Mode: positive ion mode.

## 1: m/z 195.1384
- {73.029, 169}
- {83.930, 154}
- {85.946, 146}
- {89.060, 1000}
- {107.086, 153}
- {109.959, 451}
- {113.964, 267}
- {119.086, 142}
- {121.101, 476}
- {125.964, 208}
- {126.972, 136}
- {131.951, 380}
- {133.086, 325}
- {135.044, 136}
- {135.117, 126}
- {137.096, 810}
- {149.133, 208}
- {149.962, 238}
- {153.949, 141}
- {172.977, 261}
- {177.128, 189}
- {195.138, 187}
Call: Likely formula C12H18O2 ([M+H]+, ion C12H19O2+). Confidence 0.90. tR 3.6 min.
Peak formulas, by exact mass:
195.138 precursor
177.128 C12H17O+ (H2O lost)
149.133 C11H17+ (CH2O2 lost)
137.096 C9H13O+ (C3H6O lost)
135.117 C10H15+ (C2H4O2 lost)
121.101 C9H13+ (C3H6O2 lost)
119.086 C9H11+ (C3H8O2 lost)
107.086 C8H11+ (C4H8O2 lost)
73.029 C3H5O2+ (C9H14 lost)

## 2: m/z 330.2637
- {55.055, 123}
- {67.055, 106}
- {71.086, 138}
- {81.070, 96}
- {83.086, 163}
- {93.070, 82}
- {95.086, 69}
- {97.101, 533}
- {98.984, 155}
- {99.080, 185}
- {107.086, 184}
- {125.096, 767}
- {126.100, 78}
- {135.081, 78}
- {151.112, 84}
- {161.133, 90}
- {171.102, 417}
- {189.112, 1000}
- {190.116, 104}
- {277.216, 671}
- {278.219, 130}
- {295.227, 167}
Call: Likely formula C18H32O4 ([M+NH4]+, ion C18H36NO4+). Class: Fatty Acyls. Confidence 0.98. tR 4.6 min.
Peak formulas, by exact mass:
295.227 C18H31O3+ (H2O + NH3 lost)
277.216 C18H29O2+ (2 H2O + NH3 lost)
189.112 C9H17O4+ (C9H19N lost)
171.102 C9H15O3+ (C9H21NO lost)
161.133 C12H17+ (C6H19NO4 lost)
151.112 C10H15O+ (C8H21NO3 lost)
135.081 C9H11O+ (C9H25NO3 lost)
125.096 C8H13O+
107.086 C8H11+
99.080 C6H11O+
97.101 C7H13+
95.086 C7H11+
93.070 C7H9+
83.086 C6H11+
81.070 C6H9+
71.086 C5H11+
67.055 C5H7+
55.055 C4H7+

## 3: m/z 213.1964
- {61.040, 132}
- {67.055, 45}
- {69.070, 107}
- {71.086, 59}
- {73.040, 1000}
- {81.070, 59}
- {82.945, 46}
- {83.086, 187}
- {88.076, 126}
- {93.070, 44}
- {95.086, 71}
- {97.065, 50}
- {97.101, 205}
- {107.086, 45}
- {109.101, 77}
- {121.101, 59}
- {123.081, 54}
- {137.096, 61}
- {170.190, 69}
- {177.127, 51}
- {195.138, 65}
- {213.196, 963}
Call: Likely formula C12H24N2O ([M+H]+, ion C12H25N2O+). Confidence 0.83. tR 3.7 min.
Peak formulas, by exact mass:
213.196 precursor
170.190 C11H24N+ (HNCO lost)
121.101 C9H13+ (C3H12N2O lost)
109.101 C8H13+ (C4H12N2O lost)
107.086 C8H11+ (C4H14N2O lost)
97.101 C7H13+ (C5H12N2O lost)
97.065 C6H9O+ (C6H16N2 lost)
95.086 C7H11+ (C5H14N2O lost)
93.070 C7H9+ (C5H16N2O lost)
88.076 C4H10NO+ (C8H15N lost)
83.086 C6H11+ (C6H14N2O lost)
81.070 C6H9+ (C6H16N2O lost)
73.040 C2H5N2O+ (C10H20 lost)
71.086 C5H11+ (C7H14N2O lost)
69.070 C5H9+ (C7H16N2O lost)
67.055 C5H7+ (C7H18N2O lost)

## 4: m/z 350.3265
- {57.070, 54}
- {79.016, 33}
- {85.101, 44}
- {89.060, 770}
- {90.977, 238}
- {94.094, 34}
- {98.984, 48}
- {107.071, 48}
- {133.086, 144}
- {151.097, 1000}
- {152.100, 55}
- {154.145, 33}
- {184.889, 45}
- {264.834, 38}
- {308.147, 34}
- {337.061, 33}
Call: Likely formula C19H40O4 ([M+NH4]+, ion C19H44NO4+). Class: Organooxygen compounds. Confidence 0.94. tR 6.5 min.
Structure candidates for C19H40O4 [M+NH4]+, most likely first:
2-[2-(2-tridecoxyethoxy)ethoxy]ethanol, CCCCCCCCCCCCCOCCOCCOCCO, p=0.50
2-[2-(2-tridecan-2-yloxyethoxy)ethoxy]ethanol, CCCCCCCCCCCC(C)OCCOCCOCCO, p=0.09
not listed, p=0.41
Peak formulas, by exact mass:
151.097 C6H15O4+ (C13H29N lost)
107.071 C4H11O3+
85.101 C6H13+
57.070 C4H9+

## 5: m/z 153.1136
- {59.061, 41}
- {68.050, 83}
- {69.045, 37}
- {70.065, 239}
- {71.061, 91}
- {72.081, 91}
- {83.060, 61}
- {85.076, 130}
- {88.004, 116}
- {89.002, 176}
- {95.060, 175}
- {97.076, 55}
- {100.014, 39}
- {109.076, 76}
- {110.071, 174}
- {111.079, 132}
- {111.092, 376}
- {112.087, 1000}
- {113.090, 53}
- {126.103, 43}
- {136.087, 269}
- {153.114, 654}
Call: Composition C7H13N4+; not identified further. Confidence 1.00. tR 7.0 min.
Peak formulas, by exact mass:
153.114 precursor
136.087 C7H10N3+ (NH3 lost)
126.103 C6H12N3+ (HCN lost)
112.087 C5H10N3+ (C2H3N lost)
111.092 C6H11N2+ (CH2N2 lost)
110.071 C5H8N3+ (C2H5N lost)
109.076 C6H9N2+ (CH4N2 lost)
97.076 C5H9N2+ (C2H4N2 lost)
95.060 C5H7N2+ (C2H6N2 lost)
85.076 C4H9N2+ (C3H4N2 lost)
83.060 C4H7N2+ (C3H6N2 lost)
72.081 C4H10N+ (C3H3N3 lost)
71.061 C3H7N2+ (C4H6N2 lost)
70.065 C4H8N+ (C3H5N3 lost)
68.050 C4H6N+ (C3H7N3 lost)
59.061 C2H7N2+ (C5H6N2 lost)

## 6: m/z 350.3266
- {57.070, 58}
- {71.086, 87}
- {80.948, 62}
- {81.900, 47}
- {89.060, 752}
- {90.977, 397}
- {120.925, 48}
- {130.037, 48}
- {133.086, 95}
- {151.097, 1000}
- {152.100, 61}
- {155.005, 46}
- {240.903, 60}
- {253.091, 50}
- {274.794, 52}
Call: Likely formula C19H40O4 ([M+NH4]+, ion C19H44NO4+). Class: Organooxygen compounds. Confidence 0.92. tR 6.8 min.
Structure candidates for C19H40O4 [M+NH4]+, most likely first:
2-[2-(2-tridecoxyethoxy)ethoxy]ethanol, CCCCCCCCCCCCCOCCOCCOCCO, p=0.50
2-[2-(2-tridecan-2-yloxyethoxy)ethoxy]ethanol, CCCCCCCCCCCC(C)OCCOCCOCCO, p=0.09
not listed, p=0.41
Peak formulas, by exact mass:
151.097 C6H15O4+ (C13H29N lost)
71.086 C5H11+
57.070 C4H9+

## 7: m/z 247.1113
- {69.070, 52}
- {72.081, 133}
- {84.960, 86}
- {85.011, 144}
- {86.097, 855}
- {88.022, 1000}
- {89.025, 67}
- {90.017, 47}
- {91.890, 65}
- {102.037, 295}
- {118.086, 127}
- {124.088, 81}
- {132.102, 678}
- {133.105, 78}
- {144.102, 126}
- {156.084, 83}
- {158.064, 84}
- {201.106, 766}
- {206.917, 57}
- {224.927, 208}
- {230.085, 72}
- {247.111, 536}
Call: Likely formula C10H18N2O3S ([M+H]+, ion C10H19N2O3S+). Class: Carboxylic acids and derivatives. Confidence 0.95. tR 1.5 min.
Structure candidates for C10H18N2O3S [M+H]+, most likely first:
3-methyl-2-(1,3-thiazolidine-4-carbonylamino)pentanoic acid, CCC(C)C(NC(=O)C1CSCN1)C(=O)O, p=0.14
4-methyl-2-(1,3-thiazolidine-4-carbonylamino)pentanoic acid, CC(C)CC(NC(=O)C1CSCN1)C(=O)O, p=0.05
not listed, p=0.81
Peak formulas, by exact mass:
247.111 precursor
230.085 C10H16NO3S+ (NH3 lost)
201.106 C9H17N2OS+ (CH2O2 lost)
158.064 C7H12NOS+ (C3H7NO2 lost)
156.084 C8H14NS+ (C2H5NO3 lost)
144.102 C7H14NO2+ (C3H5NOS lost)
132.102 C6H14NO2+ (C4H5NOS lost)
118.086 C5H12NO2+ (C5H7NOS lost)
102.037 C4H8NS+ (C6H11NO3 lost)
88.022 C3H6NS+ (C7H13NO3 lost)
86.097 C5H12N+ (C5H7NO3S lost)
85.011 C4H5S+ (C6H14N2O3 lost)
72.081 C4H10N+ (C6H9NO3S lost)
69.070 C5H9+ (C5H10N2O3S lost)

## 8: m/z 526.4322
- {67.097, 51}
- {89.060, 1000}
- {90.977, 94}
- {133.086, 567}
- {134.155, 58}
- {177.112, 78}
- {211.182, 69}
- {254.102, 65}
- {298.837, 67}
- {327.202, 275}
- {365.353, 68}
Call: Likely formula C27H56O8 ([M+NH4]+, ion C27H60NO8+). Class: Organooxygen compounds. Confidence 0.96. tR 6.6 min.
Structure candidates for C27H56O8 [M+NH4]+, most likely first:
CCCCCCCCCCCCCOCCOCCOCCOCCOCCOCCOCCO, p=0.19
CCCCCCCCCCCC(C)OCCOCCOCCOCCOCCOCCOCCO (in silico), p=0.10
not listed, p=0.71
Peak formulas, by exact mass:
327.202 C14H31O8+ (C13H29N lost)

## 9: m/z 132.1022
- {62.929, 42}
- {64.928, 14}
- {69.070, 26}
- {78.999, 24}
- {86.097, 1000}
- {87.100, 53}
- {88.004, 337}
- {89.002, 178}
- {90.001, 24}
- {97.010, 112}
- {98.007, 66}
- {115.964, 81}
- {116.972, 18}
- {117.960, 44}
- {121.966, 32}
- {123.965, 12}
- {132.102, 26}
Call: Likely formula C6H13NO2 ([M+H]+, ion C6H14NO2+). Class: Carboxylic acids and derivatives. Confidence 0.99. tR 6.7 min.
Structure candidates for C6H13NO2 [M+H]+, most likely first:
Leucine, CC(C)CC(N)C(=O)O, p=0.13
Isoleucine, CCC(C)C(N)C(=O)O, p=0.06
Norleucine, CCCCC(N)C(=O)O, p=0.04
not listed, p=0.77
Peak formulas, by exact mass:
132.102 precursor
86.097 C5H12N+ (CH2O2 lost)

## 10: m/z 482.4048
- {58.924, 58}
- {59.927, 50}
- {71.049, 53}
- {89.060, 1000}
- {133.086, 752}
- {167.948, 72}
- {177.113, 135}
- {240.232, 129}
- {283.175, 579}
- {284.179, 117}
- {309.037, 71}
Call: Likely formula C25H52O7 ([M+NH4]+, ion C25H56NO7+). Class: Organooxygen compounds. Confidence 0.91. tR 7.0 min.
Structure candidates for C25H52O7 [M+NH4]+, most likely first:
CCCCCCCCCCCCCOCCOCCOCCOCCOCCOCCO, p=0.28
CCCCCCCCCCCC(C)OCCOCCOCCOCCOCCOCCO (in silico), p=0.06
not listed, p=0.66
Peak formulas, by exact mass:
283.175 C12H27O7+ (C13H29N lost)
240.232 C15H30NO+
71.049 C4H7O+

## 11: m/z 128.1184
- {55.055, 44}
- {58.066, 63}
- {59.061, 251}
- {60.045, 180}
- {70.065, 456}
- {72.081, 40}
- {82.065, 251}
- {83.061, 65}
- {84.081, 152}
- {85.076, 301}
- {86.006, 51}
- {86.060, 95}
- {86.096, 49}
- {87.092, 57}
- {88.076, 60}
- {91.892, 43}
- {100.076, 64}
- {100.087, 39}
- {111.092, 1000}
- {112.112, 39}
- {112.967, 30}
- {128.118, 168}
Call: Composition C6H14N3+; not identified further. Confidence 1.00. tR 6.9 min.
Structure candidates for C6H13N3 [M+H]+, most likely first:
2-(2-methyl-4,5-dihydroimidazol-1-yl)ethanamine, CC1=NCCN1CCN, p=0.10
not listed, p=0.90
Peak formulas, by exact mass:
128.118 precursor
111.092 C6H11N2+ (NH3 lost)
87.092 C4H11N2+ (C2H3N lost)
86.096 C5H12N+ (CH2N2 lost)
85.076 C4H9N2+ (C2H5N lost)
84.081 C5H10N+ (CH4N2 lost)
83.061 C4H7N2+ (C2H7N lost)
82.065 C5H8N+ (CH6N2 lost)
70.065 C4H8N+ (C2H6N2 lost)
59.061 C2H7N2+ (C4H7N lost)
58.066 C3H8N+ (C3H6N2 lost)
55.055 C4H7+ (C2H7N3 lost)

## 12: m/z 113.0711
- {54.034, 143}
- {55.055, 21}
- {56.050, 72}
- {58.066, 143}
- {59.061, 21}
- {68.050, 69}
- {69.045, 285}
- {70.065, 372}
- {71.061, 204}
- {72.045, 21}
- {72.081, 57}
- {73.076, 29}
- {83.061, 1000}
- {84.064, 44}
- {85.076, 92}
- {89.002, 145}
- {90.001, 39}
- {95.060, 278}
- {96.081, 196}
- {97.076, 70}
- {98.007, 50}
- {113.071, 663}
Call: Likely formula C5H8N2O ([M+H]+, ion C5H9N2O+). Confidence 0.77. tR 7.2 min.
Peak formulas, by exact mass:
113.071 precursor
95.060 C5H7N2+ (H2O lost)
85.076 C4H9N2+ (CO lost)
83.061 C4H7N2+ (CH2O lost)
71.061 C3H7N2+ (C2H2O lost)
70.065 C4H8N+ (HNCO lost)
69.045 C3H5N2+ (C2H4O lost)
68.050 C4H6N+ (CH3NO lost)
58.066 C3H8N+ (C2HNO lost)
56.050 C3H6N+ (C2H3NO lost)
54.034 C3H4N+ (C2H5NO lost)

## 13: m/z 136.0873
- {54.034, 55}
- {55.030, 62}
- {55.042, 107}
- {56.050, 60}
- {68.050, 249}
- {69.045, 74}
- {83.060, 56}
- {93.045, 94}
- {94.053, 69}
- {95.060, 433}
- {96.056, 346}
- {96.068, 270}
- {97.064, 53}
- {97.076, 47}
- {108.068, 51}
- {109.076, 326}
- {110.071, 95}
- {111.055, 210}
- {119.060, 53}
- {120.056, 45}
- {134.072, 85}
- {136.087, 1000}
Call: Composition C7H10N3+; not identified further. Confidence 0.94. tR 7.2 min.
Peak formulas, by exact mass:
136.087 precursor
120.056 C6H6N3+ (CH4 lost)
119.060 C7H7N2+ (NH3 lost)
110.071 C5H8N3+ (C2H2 lost)
109.076 C6H9N2+ (HCN lost)
108.068 C6H8N2+•
97.076 C5H9N2+ (C2HN lost)
96.056 C4H6N3+ (C3H4 lost)
95.060 C5H7N2+ (C2H3N lost)
94.053 C5H6N2+•
93.045 C5H5N2+ (C2H5N lost)
83.060 C4H7N2+ (C3H3N lost)
69.045 C3H5N2+ (C4H5N lost)
68.050 C4H6N+ (C3H4N2 lost)
56.050 C3H6N+ (C4H4N2 lost)
55.030 C2H3N2+ (C5H7N lost)
54.034 C3H4N+ (C4H6N2 lost)

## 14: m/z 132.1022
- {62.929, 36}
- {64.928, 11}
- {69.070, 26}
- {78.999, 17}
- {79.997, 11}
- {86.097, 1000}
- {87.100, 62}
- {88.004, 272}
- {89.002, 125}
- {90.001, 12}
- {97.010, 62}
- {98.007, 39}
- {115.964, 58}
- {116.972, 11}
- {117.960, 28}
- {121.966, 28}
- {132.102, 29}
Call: Likely formula C6H13NO2 ([M+H]+, ion C6H14NO2+). Class: Carboxylic acids and derivatives. Confidence 0.99. tR 6.5 min.
Structure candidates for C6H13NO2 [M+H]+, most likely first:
Leucine, CC(C)CC(N)C(=O)O, p=0.13
Isoleucine, CCC(C)C(N)C(=O)O, p=0.06
Norleucine, CCCCC(N)C(=O)O, p=0.04
not listed, p=0.77
Peak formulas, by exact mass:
132.102 precursor
86.097 C5H12N+ (CH2O2 lost)

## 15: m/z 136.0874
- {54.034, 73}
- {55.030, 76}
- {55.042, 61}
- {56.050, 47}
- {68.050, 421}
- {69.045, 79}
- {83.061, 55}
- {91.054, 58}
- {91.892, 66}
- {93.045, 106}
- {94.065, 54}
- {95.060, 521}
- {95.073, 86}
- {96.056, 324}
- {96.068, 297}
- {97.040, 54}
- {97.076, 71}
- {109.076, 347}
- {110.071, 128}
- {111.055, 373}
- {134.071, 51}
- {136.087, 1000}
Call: Composition C7H10N3+; not identified further. Confidence 0.94. tR 7.0 min.
Peak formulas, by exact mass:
136.087 precursor
110.071 C5H8N3+ (C2H2 lost)
109.076 C6H9N2+ (HCN lost)
97.076 C5H9N2+ (C2HN lost)
96.056 C4H6N3+ (C3H4 lost)
95.060 C5H7N2+ (C2H3N lost)
94.065 C6H8N+ (CH2N2 lost)
93.045 C5H5N2+ (C2H5N lost)
83.061 C4H7N2+ (C3H3N lost)
69.045 C3H5N2+ (C4H5N lost)
68.050 C4H6N+ (C3H4N2 lost)
56.050 C3H6N+ (C4H4N2 lost)
55.030 C2H3N2+ (C5H7N lost)
54.034 C3H4N+ (C4H6N2 lost)

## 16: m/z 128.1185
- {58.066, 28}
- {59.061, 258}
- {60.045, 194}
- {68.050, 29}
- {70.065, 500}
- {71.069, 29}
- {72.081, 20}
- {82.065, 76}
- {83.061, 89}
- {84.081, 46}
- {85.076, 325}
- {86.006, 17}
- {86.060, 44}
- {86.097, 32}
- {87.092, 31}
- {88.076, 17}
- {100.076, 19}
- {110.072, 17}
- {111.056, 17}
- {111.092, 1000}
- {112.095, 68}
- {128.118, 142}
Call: Composition C6H14N3+; not identified further. Confidence 1.00. tR 7.1 min.
Structure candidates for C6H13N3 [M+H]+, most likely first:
2-(2-methyl-4,5-dihydroimidazol-1-yl)ethanamine, CC1=NCCN1CCN, p=0.10
not listed, p=0.90
Peak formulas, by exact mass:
128.118 precursor
111.092 C6H11N2+ (NH3 lost)
85.076 C4H9N2+ (C2H5N lost)
84.081 C5H10N+ (CH4N2 lost)
83.061 C4H7N2+ (C2H7N lost)
82.065 C5H8N+ (CH6N2 lost)
70.065 C4H8N+ (C2H6N2 lost)
59.061 C2H7N2+ (C4H7N lost)

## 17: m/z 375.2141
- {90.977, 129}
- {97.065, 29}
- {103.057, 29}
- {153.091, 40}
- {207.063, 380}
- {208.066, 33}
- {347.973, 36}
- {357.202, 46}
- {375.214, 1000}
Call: Composition C20H32NaO5+; not identified further. Confidence 0.93. tR 3.9 min.
Peak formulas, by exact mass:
375.214 precursor
207.063 C9H12NaO4+ (C11H20O lost)
153.091 C9H13O2+
97.065 C6H9O+

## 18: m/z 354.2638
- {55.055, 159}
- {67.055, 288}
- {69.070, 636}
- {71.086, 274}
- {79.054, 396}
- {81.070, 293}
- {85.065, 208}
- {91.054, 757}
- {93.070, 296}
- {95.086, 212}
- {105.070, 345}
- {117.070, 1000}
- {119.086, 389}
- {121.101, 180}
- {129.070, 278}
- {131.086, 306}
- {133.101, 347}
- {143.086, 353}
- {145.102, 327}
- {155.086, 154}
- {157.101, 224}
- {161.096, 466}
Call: Likely formula C20H32O4 ([M+NH4]+, ion C20H36NO4+). Confidence 0.96. tR 5.1 min.
Peak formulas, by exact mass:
161.096 C11H13O+ (C9H23NO3 lost)
157.101 C12H13+ (C8H23NO4 lost)
155.086 C12H11+ (C8H25NO4 lost)
145.102 C11H13+
143.086 C11H11+
133.101 C10H13+
131.086 C10H11+
129.070 C10H9+
121.101 C9H13+
119.086 C9H11+
117.070 C9H9+
105.070 C8H9+
95.086 C7H11+
93.070 C7H9+
91.054 C7H7+
85.065 C5H9O+
81.070 C6H9+
79.054 C6H7+
71.086 C5H11+
69.070 C5H9+
67.055 C5H7+
55.055 C4H7+

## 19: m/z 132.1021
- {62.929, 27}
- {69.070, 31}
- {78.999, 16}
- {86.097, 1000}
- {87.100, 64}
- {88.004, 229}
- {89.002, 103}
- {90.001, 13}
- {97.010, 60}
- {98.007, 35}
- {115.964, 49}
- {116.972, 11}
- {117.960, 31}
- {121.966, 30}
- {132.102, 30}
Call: Likely formula C6H13NO2 ([M+H]+, ion C6H14NO2+). Class: Carboxylic acids and derivatives. Confidence 0.99. tR 6.3 min.
Structure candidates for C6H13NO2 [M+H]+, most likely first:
Leucine, CC(C)CC(N)C(=O)O, p=0.13
Isoleucine, CCC(C)C(N)C(=O)O, p=0.06
Norleucine, CCCCC(N)C(=O)O, p=0.04
not listed, p=0.77
Peak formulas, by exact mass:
132.102 precursor
86.097 C5H12N+ (CH2O2 lost)

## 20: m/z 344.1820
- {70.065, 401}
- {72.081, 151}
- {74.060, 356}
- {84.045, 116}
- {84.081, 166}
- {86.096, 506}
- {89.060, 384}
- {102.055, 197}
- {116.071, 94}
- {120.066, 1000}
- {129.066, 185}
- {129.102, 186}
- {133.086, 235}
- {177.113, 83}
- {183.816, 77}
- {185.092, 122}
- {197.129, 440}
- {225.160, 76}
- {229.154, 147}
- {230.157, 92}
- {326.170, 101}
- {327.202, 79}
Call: Composition C15H26N3O6+; not identified further. Confidence 1.00. tR 1.8 min.
Peak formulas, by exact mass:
326.170 C15H24N3O5+ (H2O lost)
229.154 C11H21N2O3+ (C4H5NO3 lost)
225.160 C12H21N2O2+ (C3H5NO4 lost)
197.129 C10H17N2O2+ (C5H9NO4 lost)
185.092 C8H13N2O3+ (C7H13NO3 lost)
177.113 C8H17O4+ (C7H9N3O2 lost)
133.086 C6H13O3+
129.102 C6H13N2O+
129.066 C5H9N2O2+
120.066 C4H10NO3+
116.071 C5H10NO2+
102.055 C4H8NO2+
89.060 C4H9O2+
86.096 C5H12N+
84.081 C5H10N+
84.045 C4H6NO+
74.060 C3H8NO+
72.081 C4H10N+
70.065 C4H8N+

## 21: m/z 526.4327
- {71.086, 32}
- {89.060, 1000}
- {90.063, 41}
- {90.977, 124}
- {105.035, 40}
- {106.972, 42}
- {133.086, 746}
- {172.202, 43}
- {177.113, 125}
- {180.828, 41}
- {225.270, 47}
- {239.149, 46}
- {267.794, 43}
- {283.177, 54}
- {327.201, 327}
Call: Likely formula C27H56O8 ([M+NH4]+, ion C27H60NO8+). Class: Organooxygen compounds. Confidence 0.97. tR 6.4 min.
Structure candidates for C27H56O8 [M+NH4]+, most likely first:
CCCCCCCCCCCCCOCCOCCOCCOCCOCCOCCOCCO, p=0.19
CCCCCCCCCCCC(C)OCCOCCOCCOCCOCCOCCOCCO (in silico), p=0.10
not listed, p=0.71
Peak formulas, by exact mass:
327.201 C14H31O8+ (C13H29N lost)
283.177 C12H27O7+
239.149 C10H23O6+
105.035 C7H5O+

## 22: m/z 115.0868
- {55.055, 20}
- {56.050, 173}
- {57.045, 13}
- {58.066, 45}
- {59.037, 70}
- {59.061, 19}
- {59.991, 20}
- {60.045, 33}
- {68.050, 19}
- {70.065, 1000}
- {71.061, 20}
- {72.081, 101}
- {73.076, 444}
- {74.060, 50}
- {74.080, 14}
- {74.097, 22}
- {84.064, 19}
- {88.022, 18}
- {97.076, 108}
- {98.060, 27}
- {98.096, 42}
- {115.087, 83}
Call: Likely formula C5H10N2O ([M+H]+, ion C5H11N2O+). Confidence 0.98. tR 7.1 min.
Structure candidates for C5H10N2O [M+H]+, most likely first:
N'-prop-1-en-2-ylacetohydrazide, C=C(C)NNC(C)=O, p=0.08
N'-[(E)-prop-1-enyl]acetohydrazide, CC=CNNC(C)=O, p=0.06
not listed, p=0.86
Peak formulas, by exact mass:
115.087 precursor
97.076 C5H9N2+ (H2O lost)
74.060 C3H8NO+ (C2H3N lost)
73.076 C3H9N2+ (C2H2O lost)
72.081 C4H10N+ (HNCO lost)
70.065 C4H8N+ (CH3NO lost)
58.066 C3H8N+ (C2H3NO lost)
56.050 C3H6N+ (C2H5NO lost)

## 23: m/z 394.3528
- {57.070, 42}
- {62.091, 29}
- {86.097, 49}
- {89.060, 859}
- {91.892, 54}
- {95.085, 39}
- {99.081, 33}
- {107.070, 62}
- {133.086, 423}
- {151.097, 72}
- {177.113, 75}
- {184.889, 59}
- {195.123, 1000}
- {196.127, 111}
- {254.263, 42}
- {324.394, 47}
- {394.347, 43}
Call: Likely formula C21H44O5 ([M+NH4]+, ion C21H48NO5+). Class: Organooxygen compounds. Confidence 0.97. tR 6.7 min.
Structure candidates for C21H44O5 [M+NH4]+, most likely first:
2-[2-[2-(2-tridecoxyethoxy)ethoxy]ethoxy]ethanol, CCCCCCCCCCCCCOCCOCCOCCOCCO, p=0.13
2-[2-[2-(2-tridecan-7-yloxyethoxy)ethoxy]ethoxy]ethanol, CCCCCCC(CCCCCC)OCCOCCOCCOCCO, p=0.06
CCCCCCCCCCCC(C)OCCOCCOCCOCCO (in silico), p=0.04
not listed, p=0.77
Peak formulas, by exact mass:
195.123 C8H19O5+ (C13H29N lost)
151.097 C6H15O4+
107.070 C4H11O3+
57.070 C4H9+

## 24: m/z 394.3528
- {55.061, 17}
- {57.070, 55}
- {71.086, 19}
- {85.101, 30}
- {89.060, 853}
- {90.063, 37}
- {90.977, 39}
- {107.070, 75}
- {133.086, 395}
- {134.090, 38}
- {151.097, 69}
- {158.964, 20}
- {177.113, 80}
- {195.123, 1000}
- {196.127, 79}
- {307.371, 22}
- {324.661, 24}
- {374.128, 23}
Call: Likely formula C21H44O5 ([M+NH4]+, ion C21H48NO5+). Class: Organooxygen compounds. Confidence 0.98. tR 6.4 min.
Structure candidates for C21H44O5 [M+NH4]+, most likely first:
2-[2-[2-(2-tridecoxyethoxy)ethoxy]ethoxy]ethanol, CCCCCCCCCCCCCOCCOCCOCCOCCO, p=0.13
2-[2-[2-(2-tridecan-7-yloxyethoxy)ethoxy]ethoxy]ethanol, CCCCCCC(CCCCCC)OCCOCCOCCOCCO, p=0.06
CCCCCCCCCCCC(C)OCCOCCOCCOCCO (in silico), p=0.04
not listed, p=0.77
Peak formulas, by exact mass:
195.123 C8H19O5+ (C13H29N lost)
151.097 C6H15O4+
107.070 C4H11O3+
57.070 C4H9+

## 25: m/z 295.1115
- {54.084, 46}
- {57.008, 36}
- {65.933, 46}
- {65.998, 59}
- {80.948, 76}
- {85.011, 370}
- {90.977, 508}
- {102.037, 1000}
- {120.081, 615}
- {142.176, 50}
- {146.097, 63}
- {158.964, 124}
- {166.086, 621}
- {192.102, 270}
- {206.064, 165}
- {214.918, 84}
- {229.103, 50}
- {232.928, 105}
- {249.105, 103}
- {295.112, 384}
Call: Likely formula C14H18N2O3S ([M+H]+, ion C14H19N2O3S+). Class: Carboxylic acids and derivatives. Confidence 0.89. tR 2.8 min.
Structure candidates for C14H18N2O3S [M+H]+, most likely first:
CC1NC(C(=O)NC(Cc2ccccc2)C(=O)O)CS1, p=0.20
not listed, p=0.80
Peak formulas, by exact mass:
295.112 precursor
249.105 C13H17N2OS+ (CH2O2 lost)
206.064 C11H12NOS+ (C3H7NO2 lost)
192.102 C11H14NO2+ (C3H5NOS lost)
166.086 C9H12NO2+ (C5H7NOS lost)
146.097 C10H12N+ (C4H7NO3S lost)
120.081 C8H10N+ (C6H9NO3S lost)
102.037 C4H8NS+ (C10H11NO3 lost)
85.011 C4H5S+
65.998 C3NO+

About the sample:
Source: Homo sapiens
Acquired on: Q Exactive
Preparation in this study: Stool extracts analysed by LC-MS/MS on a Q Exactive with data-dependent acquisition.
Study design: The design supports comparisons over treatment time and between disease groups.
Run details: material: feces; clinical group: ulcerative colitis; time: last week
Title: Untargeted Metabolomics Samples UCSD
Keywords: untargeted metabolomics, LCMS
